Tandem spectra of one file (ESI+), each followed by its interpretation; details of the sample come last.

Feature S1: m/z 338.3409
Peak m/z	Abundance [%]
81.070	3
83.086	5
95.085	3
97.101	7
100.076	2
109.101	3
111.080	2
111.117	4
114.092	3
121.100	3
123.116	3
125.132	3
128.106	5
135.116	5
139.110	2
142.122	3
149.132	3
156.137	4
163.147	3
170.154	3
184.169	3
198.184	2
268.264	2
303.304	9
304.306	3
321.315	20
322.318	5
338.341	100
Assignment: Peaks explained: 321.315 C22H41O+, 303.304 C22H39+, 135.116 C10H15+, 128.106 C7H14NO+, 97.101 C7H13+, 83.086 C6H11+. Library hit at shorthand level: FA 22:1 amide | C22H43NO | [M+H]+. Double-bond position and branching are not determined. RT 5.9 min.

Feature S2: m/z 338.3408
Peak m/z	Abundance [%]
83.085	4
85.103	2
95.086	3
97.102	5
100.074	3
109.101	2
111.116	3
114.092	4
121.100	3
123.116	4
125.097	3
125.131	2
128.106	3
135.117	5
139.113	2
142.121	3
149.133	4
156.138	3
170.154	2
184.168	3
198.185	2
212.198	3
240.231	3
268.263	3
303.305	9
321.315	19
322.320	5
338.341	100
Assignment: Losses: H3N (ammonia) to 321.315. FA 22:1 amide, C22H43NO, [M+H]+ (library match). Double-bond position and branching are not determined. RT 5.9 min.

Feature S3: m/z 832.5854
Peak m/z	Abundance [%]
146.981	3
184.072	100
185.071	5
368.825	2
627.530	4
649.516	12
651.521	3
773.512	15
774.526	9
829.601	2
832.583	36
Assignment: The ion is C46H84NNaO8P+. Another ion of the same compound would help confirm this. (p = 0.95). RT 5.9 min.

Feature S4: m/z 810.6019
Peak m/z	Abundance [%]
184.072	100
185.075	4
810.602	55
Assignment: [M+H]+ of PC 38:4, C46H84NO8P (rule-based lipid annotation). RT 6.0 min.

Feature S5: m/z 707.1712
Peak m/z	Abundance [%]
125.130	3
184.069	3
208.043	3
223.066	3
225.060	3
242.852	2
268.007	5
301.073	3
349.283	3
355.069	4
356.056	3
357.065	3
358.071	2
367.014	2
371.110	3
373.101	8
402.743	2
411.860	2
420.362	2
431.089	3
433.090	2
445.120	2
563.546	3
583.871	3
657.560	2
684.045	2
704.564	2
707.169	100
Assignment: Unknown. RT 6.1 min.

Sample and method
Sample origin: Homo sapiens
Acquired on: maXis
Preparation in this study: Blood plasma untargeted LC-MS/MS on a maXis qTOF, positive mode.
Sample: clinical group: before antibiotics; material: blood plasma; treatment: probe drugs (omeprazole, dextromethorphan, caffeine, midazolam); method: LC-MS/MS positive mode maXis; time: 060 min after dosing
Data set: INN - Drug Metabolism Blood
